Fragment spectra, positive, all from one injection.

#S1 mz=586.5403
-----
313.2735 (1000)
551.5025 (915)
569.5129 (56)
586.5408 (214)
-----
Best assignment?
DG 16:0_16:0, C35H68O5, [M+NH4]+; diacylglycerol by its class-specific fragments. Branching and the place of the chain on the backbone are not determined. It comes off at 476 s.

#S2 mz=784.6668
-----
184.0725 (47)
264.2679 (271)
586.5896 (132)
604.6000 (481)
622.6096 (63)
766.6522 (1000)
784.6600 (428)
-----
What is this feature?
Likely formula C46H89NO8 ([M+H]+, ion C46H90NO8+). Likely class: Sphingolipids. Estimated probability 1.00. It comes off at 477 s.

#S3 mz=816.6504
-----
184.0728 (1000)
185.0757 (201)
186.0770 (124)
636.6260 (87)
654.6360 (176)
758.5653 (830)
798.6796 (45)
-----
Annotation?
phosphatidylcholine; PC 38:1; C46H90NO8P; [M+H]+. It comes off at 477 s.

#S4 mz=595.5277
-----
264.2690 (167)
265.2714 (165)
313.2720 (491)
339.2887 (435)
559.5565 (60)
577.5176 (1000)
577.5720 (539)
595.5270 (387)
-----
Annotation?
Likely formula C37H70O5 ([M+H]+, ion C37H71O5+). Likely class: Glycerolipids. Estimated probability 0.98. It comes off at 481 s.

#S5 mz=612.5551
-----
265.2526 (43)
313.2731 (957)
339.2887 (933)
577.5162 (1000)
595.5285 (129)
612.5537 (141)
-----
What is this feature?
Fragments are those of a diacylglycerol. Mass fits DG 16:0_18:1, C37H70O5, as [M+NH4]+. It comes off at 481 s.

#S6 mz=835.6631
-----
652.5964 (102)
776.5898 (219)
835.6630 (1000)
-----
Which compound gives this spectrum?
Lipid SM 42:2;O2 (C47H93N2O6P, [M+Na]+); chains and positions are not fixed. Estimated probability 0.95. It comes off at 482 s.

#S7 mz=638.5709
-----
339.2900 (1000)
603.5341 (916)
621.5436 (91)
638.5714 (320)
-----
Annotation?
Lipid: DG 18:1_18:1 (C39H72O5, [M+NH4]+). Double-bond positions are not determined. It comes off at 487 s.

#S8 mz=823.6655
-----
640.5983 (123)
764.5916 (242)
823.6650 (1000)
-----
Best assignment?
Lipid SM 41:1;O2 (C46H93N2O6P, [M+Na]+); chains and positions are not fixed. Estimated probability 0.95. It comes off at 492 s.

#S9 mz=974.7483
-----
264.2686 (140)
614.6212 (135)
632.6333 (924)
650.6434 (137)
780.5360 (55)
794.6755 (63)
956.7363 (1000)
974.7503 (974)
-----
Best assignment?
Main product ions: 956.7363 C54H102NO12+, 794.6755 C44H92NO10+, 650.6434 C42H84NO3+, 632.6333 C42H82NO2+, 614.6212 C42H80NO+, 264.2686 C18H34N+. Likely formula C54H103NO13 ([M+H]+, ion C54H104NO13+). Likely class: Sphingolipids. Estimated probability 1.00. It comes off at 493 s.

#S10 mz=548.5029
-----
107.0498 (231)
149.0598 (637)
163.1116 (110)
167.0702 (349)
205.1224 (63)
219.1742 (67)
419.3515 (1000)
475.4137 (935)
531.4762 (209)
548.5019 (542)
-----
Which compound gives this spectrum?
Peaks explained: 475.4137 C31H55O3+, 419.3515 C27H47O3+, 149.0598 C9H9O2+. Composition C35H66NO3+; not identified further. Likely class: Fatty Acyls. Estimated probability 1.00. It comes off at 494 s.

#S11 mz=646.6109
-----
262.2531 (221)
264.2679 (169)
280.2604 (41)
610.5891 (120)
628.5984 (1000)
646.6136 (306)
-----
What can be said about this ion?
Assigned ions: 628.5984 C42H78NO2+, 610.5891 C42H76NO+, 264.2679 C18H34N+, 262.2531 C18H32N+. Composition C42H80NO3+; not identified further. Likely class: Sphingolipids. Estimated probability 0.99. It comes off at 494 s.

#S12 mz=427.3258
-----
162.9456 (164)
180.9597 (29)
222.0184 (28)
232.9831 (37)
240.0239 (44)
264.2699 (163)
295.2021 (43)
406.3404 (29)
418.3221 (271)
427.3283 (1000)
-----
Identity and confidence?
No annotation. It comes off at 504 s.

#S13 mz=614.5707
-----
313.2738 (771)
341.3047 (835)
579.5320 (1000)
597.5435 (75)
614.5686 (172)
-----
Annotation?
Fragments are those of a diacylglycerol. Mass fits DG 16:0_18:0, C37H72O5, as [M+NH4]+. Branching and the place of the chain on the backbone are not determined. It comes off at 504 s.

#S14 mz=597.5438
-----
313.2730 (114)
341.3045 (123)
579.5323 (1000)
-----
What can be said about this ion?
Likely formula C37H72O5 ([M+H]+, ion C37H73O5+). Likely class: Glycerolipids. Estimated probability 1.00. It comes off at 507 s.

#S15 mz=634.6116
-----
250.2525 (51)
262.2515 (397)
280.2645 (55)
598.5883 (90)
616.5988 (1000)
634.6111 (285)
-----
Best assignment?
Likely formula C41H79NO3 ([M+H]+, ion C41H80NO3+). Estimated probability 0.99. It comes off at 508 s.

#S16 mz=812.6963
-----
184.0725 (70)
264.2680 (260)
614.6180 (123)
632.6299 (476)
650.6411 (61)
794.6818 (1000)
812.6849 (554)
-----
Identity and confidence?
Likely formula C48H93NO8 ([M+H]+, ion C48H94NO8+). Likely class: Sphingolipids. Estimated probability 1.00. It comes off at 508 s.

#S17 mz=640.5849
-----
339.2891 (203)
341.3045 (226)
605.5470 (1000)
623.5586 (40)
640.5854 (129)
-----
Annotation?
Level 3: DG 18:0_18:1 | C39H74O5 | [M+NH4]+. It comes off at 512 s.

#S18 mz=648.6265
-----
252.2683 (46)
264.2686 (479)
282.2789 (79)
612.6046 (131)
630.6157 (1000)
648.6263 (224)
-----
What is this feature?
[M+H]+ of Cer 18:1;O2/24:1, C42H81NO3 (rule-based lipid annotation). Double-bond positions are not determined. It comes off at 514 s.

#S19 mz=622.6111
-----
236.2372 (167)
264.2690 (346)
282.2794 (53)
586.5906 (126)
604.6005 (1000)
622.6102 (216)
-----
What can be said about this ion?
Peaks explained: 604.6005 C40H78NO2+, 586.5906 C40H76NO+, 282.2794 C18H36NO+, 264.2690 C18H34N+, 236.2372 C16H30N+. Fragments are those of a ceramide. Mass fits Cer 40:1;O2, C40H79NO3, as [M+H]+. It comes off at 514 s.

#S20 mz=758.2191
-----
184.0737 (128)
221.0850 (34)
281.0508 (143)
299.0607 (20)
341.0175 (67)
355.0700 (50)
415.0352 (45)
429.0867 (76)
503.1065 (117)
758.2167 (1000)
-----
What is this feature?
Unknown. It comes off at 520 s.

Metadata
Species: Homo sapiens
Method: positive mode QTOF
Material: fasted plasma
Clinical group: bipolar disorder (type I)
Title: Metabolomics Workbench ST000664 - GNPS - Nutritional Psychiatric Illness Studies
